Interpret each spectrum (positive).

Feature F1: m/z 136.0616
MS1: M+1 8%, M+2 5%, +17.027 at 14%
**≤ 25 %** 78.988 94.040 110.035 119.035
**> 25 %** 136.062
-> The ion is C5H6N5+. Eluted at 2.5 min. Energy setting: 50.
Peak formulas, by exact mass: m/z 94.040 C4H4N3+ | m/z 119.035 C5H3N4+ | m/z 136.062 C5H6N5+ precursor

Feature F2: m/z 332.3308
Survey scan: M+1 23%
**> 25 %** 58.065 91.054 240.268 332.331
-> Benzyl-dimethyl-tetradecylammonium, CCCCCCCCCCCCCC[N+](C)(C)Cc1ccccc1 or a close isomer (C23H42N, [M]+). Class: Benzene and substituted derivatives. Eluted at 2.5 min. Energy setting: 50.
Peak formulas, by exact mass: m/z 58.065 C3H8N+ | m/z 91.054 C7H7+ | m/z 240.268 C16H34N+ | m/z 332.331 C23H42N+ precursor
Possible structures for C23H42N [M]+ (probability): 0.97 Benzyl-dimethyl-tetradecylammonium, CCCCCCCCCCCCCC[N+](C)(C)Cc1ccccc1 | 0.03 none of these

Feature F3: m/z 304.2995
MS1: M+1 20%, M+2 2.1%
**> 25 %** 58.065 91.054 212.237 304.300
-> Benzododecinium, CCCCCCCCCCCC[N+](C)(C)Cc1ccccc1 or a close isomer (C21H38N, [M]+). Class: Benzene and substituted derivatives. Eluted at 2.4 min. Energy setting: 50.
Peak formulas, by exact mass: m/z 58.065 C3H8N+ | m/z 91.054 C7H7+ | m/z 212.237 C14H30N+ | m/z 304.300 C21H38N+ precursor
Possible structures for C21H38N [M]+ (probability): 0.97 Benzododecinium, CCCCCCCCCCCC[N+](C)(C)Cc1ccccc1 | 0.03 none of these

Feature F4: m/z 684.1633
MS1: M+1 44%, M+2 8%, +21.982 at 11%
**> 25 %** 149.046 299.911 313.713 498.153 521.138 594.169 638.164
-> Unknown. Eluted at 2.5 min. Energy setting: 50.

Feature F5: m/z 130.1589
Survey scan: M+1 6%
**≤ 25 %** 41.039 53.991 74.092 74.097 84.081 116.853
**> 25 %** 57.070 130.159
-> The ion is C8H20N+. Class: Organonitrogen compounds. Eluted at 2.4 min. Energy setting: 50.
Peak formulas, by exact mass: m/z 41.039 C3H5+ | m/z 57.070 C4H9+ | m/z 74.097 C4H12N+ | m/z 130.159 C8H20N+ precursor

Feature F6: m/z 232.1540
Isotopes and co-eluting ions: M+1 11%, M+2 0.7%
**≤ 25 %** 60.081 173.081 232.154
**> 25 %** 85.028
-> Fragments are those of a acylcarnitine. Mass fits CAR 4:0, C11H21NO4, as [M+H]+. The spectrum gives chain length, not branching or attachment site. Eluted at 2.5 min. Energy setting: 50.
Peak formulas, by exact mass: m/z 60.081 C3H10N+ | m/z 85.028 C4H5O2+ | m/z 173.081 C8H13O4+ | m/z 232.154 C11H22NO4+ precursor

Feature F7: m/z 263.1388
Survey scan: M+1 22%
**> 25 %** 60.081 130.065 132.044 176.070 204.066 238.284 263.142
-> Ion formula probably C14H19N2O3+. Eluted at 2.5 min. Energy setting: 50.
Peak formulas, by exact mass: m/z 60.081 C3H10N+ | m/z 130.065 C9H8N+ | m/z 132.044 C8H6NO+ | m/z 176.070 C10H10NO2+ | m/z 204.066 C11H10NO3+ | m/z 263.142 C14H19N2O3+ precursor

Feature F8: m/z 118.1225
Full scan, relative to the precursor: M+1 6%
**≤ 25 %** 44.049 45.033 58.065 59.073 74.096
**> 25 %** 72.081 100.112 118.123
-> Putatively N,N-Diethylethanolamine (C6H15NO, [M+H]+): CCN(CC)CCO. (Organic nitrogen compounds / Organonitrogen compounds). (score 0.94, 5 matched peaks). Eluted at 2.4 min. Energy setting: 50.
Peak formulas, by exact mass: m/z 44.049 C2H6N+ | m/z 45.033 C2H5O+ | m/z 72.081 C4H10N+ | m/z 74.096 C4H12N+ | m/z 100.112 C6H14N+ | m/z 118.123 C6H16NO+ precursor

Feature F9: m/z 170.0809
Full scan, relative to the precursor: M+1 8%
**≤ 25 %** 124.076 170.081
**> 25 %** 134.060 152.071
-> [M+H]+, C8H11NO3, Cc1ncc(CO)c(CO)c1O, pyridoxine [level 2]. Eluted at 2.5 min. Energy setting: 50.
Peak formulas, by exact mass: m/z 124.076 C7H10NO+ | m/z 134.060 C8H8NO+ | m/z 152.071 C8H10NO2+ | m/z 170.081 C8H12NO3+ precursor

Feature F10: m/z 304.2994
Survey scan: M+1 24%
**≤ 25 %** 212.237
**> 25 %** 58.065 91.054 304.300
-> Benzododecinium, CCCCCCCCCCCC[N+](C)(C)Cc1ccccc1 or a close isomer (C21H38N, [M]+). Class: Benzene and substituted derivatives. Eluted at 2.5 min. Energy setting: 50.
Peak formulas, by exact mass: m/z 58.065 C3H8N+ | m/z 91.054 C7H7+ | m/z 212.237 C14H30N+ | m/z 304.300 C21H38N+ precursor
Possible structures for C21H38N [M]+ (probability): 0.97 Benzododecinium, CCCCCCCCCCCC[N+](C)(C)Cc1ccccc1 | 0.03 none of these

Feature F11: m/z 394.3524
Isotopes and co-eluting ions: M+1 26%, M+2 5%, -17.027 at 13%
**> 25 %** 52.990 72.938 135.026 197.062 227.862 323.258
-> Not annotated. Eluted at 2.5 min. Energy setting: 50.

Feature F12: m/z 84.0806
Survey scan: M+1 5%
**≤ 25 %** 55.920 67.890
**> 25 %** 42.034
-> The ion is C5H10N+. Possibly formed in the source. Eluted at 2.5 min. Energy setting: 50.
Peak formulas, by exact mass: m/z 42.034 C2H4N+

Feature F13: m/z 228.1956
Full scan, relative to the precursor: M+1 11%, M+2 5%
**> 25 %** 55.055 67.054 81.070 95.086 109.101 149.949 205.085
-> The ion is C13H26NO2+. Eluted at 2.5 min. Energy setting: 50.
Peak formulas, by exact mass: m/z 55.055 C4H7+ | m/z 67.054 C5H7+ | m/z 81.070 C6H9+ | m/z 95.086 C7H11+ | m/z 109.101 C8H13+

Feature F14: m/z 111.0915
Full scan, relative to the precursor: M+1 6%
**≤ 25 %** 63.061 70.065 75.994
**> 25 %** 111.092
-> The ion is C6H11N2+. Eluted at 2.5 min. Energy setting: 50.
Peak formulas, by exact mass: m/z 70.065 C4H8N+ | m/z 111.092 C6H11N2+ precursor

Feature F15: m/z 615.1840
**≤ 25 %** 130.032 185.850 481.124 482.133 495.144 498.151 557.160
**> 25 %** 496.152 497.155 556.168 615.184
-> No annotation. Eluted at 2.6 min. Energy setting: 50.

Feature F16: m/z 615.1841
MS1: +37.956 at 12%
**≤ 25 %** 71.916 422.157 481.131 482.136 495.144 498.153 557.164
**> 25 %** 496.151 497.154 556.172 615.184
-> Not annotated. Eluted at 2.5 min. Energy setting: 50.

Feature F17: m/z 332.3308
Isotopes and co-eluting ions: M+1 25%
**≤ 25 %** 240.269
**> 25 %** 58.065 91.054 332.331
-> Benzyl-dimethyl-tetradecylammonium, CCCCCCCCCCCCCC[N+](C)(C)Cc1ccccc1 or a close isomer (C23H42N, [M]+). Eluted at 2.5 min. Energy setting: 50.
Peak formulas, by exact mass: m/z 58.065 C3H8N+ | m/z 91.054 C7H7+ | m/z 240.269 C16H34N+ | m/z 332.331 C23H42N+ precursor
Possible structures for C23H42N [M]+ (probability): 0.97 Benzyl-dimethyl-tetradecylammonium, CCCCCCCCCCCCCC[N+](C)(C)Cc1ccccc1 | 0.03 none of these

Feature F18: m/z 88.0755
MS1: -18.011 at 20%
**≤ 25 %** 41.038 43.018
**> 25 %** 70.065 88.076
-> C4H10NO+; most likely C4H9NO as [M+H]+. No structure assigned. Eluted at 2.4 min. Energy setting: 50.
Peak formulas, by exact mass: m/z 41.038 C3H5+ | m/z 43.018 C2H3O+ | m/z 70.065 C4H8N+ | m/z 88.076 C4H10NO+ precursor
Possible structures for C4H9NO [M+H]+ (probability): 0.21 2-(1-Aziridinyl)ethanol, OCCN1CC1 | 0.05 Dimethylacetamide, CC(=O)N(C)C | 0.05 pyrrolidin-3-ol, OC1CCNC1 | 0.03 2-methylazetidin-2-ol, CC1(O)CCN1 | 0.66 none of these

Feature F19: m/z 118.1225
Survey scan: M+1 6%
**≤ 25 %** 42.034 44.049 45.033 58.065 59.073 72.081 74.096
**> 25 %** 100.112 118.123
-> Level 2: N,N-Diethylethanolamine | C6H15NO | [M+H]+ | CCN(CC)CCO. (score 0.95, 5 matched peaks). Eluted at 2.5 min. Energy setting: 50.
Peak formulas, by exact mass: m/z 44.049 C2H6N+ | m/z 45.033 C2H5O+ | m/z 72.081 C4H10N+ | m/z 74.096 C4H12N+ | m/z 100.112 C6H14N+ | m/z 118.123 C6H16NO+ precursor

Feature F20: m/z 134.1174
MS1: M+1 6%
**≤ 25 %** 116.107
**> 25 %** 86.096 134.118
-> The ion is C6H16NO2+. Eluted at 2.5 min. Energy setting: 50.
Peak formulas, by exact mass: m/z 86.096 C5H12N+ | m/z 116.107 C6H14NO+ | m/z 134.118 C6H16NO2+ precursor

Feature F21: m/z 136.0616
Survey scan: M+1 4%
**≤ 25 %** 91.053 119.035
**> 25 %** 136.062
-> The ion is C5H6N5+. Eluted at 2.4 min. Energy setting: 50.
Peak formulas, by exact mass: m/z 119.035 C5H3N4+ | m/z 136.062 C5H6N5+ precursor

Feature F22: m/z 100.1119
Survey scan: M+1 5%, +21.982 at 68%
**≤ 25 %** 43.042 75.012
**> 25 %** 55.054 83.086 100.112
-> The ion is C6H14N+. Eluted at 2.4 min. Energy setting: 50.
Peak formulas, by exact mass: m/z 55.054 C4H7+ | m/z 83.086 C6H11+ | m/z 100.112 C6H14N+ precursor
Possible structures for C6H13N [M+H]+ (probability): 0.06 1,2-dimethylcyclobutan-1-amine, CC1CCC1(C)N | 0.06 Cyclohexylamine, NC1CCCCC1 | 0.04 2,2,3-trimethylcyclopropan-1-amine, CC1C(N)C1(C)C | 0.03 CC1CCCCN1 | 0.81 none of these

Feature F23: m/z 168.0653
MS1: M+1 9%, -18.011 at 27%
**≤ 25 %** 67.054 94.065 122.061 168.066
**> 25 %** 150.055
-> C8H10NO3+; most likely C8H9NO3 as [M+H]+. No structure assigned. Class: Pyridines and derivatives. Eluted at 2.5 min. Energy setting: 50.
Peak formulas, by exact mass: m/z 67.054 C5H7+ | m/z 94.065 C6H8N+ | m/z 122.061 C7H8NO+ | m/z 150.055 C8H8NO2+ | m/z 168.066 C8H10NO3+ precursor
Possible structures for C8H9NO3 [M+H]+ (probability): 0.15 Pyridoxal, Cc1ncc(CO)c(C=O)c1O | 0.85 none of these

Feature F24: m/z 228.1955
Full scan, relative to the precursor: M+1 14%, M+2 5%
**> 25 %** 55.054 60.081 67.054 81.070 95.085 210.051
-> The ion is C13H26NO2+. Eluted at 2.4 min. Energy setting: 50.
Peak formulas, by exact mass: m/z 55.054 C4H7+ | m/z 67.054 C5H7+ | m/z 81.070 C6H9+ | m/z 95.085 C7H11+

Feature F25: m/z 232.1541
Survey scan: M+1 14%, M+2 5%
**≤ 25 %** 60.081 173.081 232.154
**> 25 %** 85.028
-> The ion is C11H22NO4+. Eluted at 2.6 min. Energy setting: 50.
Peak formulas, by exact mass: m/z 60.081 C3H10N+ | m/z 85.028 C4H5O2+ | m/z 173.081 C8H13O4+ | m/z 232.154 C11H22NO4+ precursor

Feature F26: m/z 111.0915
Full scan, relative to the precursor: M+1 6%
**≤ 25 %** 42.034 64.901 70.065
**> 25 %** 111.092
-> The ion is C6H11N2+. Eluted at 2.6 min. Energy setting: 50.
Peak formulas, by exact mass: m/z 42.034 C2H4N+ | m/z 70.065 C4H8N+ | m/z 111.092 C6H11N2+ precursor

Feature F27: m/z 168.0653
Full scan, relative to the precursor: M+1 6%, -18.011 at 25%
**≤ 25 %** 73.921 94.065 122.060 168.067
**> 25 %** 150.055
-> C8H10NO3+; most likely C8H9NO3 as [M+H]+. No structure assigned. Class: Pyridines and derivatives. Eluted at 2.5 min. Energy setting: 50.
Peak formulas, by exact mass: m/z 94.065 C6H8N+ | m/z 122.060 C7H8NO+ | m/z 150.055 C8H8NO2+ | m/z 168.067 C8H10NO3+ precursor
Possible structures for C8H9NO3 [M+H]+ (probability): 0.15 Pyridoxal, Cc1ncc(CO)c(C=O)c1O | 0.85 none of these

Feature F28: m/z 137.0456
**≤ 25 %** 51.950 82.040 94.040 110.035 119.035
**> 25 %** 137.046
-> C5H5N4O+; most likely C5H4N4O as [M+H]+. No structure assigned. Eluted at 2.4 min. Energy setting: 50.
Peak formulas, by exact mass: m/z 82.040 C3H4N3+ | m/z 94.040 C4H4N3+ | m/z 110.035 C4H4N3O+ | m/z 119.035 C5H3N4+ | m/z 137.046 C5H5N4O+ precursor
Possible structures for C5H4N4O [M+H]+ (probability): 0.36 Hypoxanthine, Oc1ncnc2nc[nH]c12 | 0.04 Allopurinol, Oc1ncnc2n[nH]cc12 | 0.60 none of these

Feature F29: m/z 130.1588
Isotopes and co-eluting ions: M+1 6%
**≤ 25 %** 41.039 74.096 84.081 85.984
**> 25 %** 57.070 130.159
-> The ion is C8H20N+. Class: Organonitrogen compounds. Eluted at 2.5 min. Energy setting: 50.
Peak formulas, by exact mass: m/z 41.039 C3H5+ | m/z 57.070 C4H9+ | m/z 74.096 C4H12N+ | m/z 130.159 C8H20N+ precursor

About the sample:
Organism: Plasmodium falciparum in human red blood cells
Acquired on: Thermo Orbitrap Exploris 240
Sample metadata: strain: PfD7-GFP; health: infected; treatment: vehicle (DMSO); material: red blood cells; time: 8 h; chromatography: HILIC; Atlantis Premier BEH Z-HILIC (100 x 2.1mm, 1.7um)
Title: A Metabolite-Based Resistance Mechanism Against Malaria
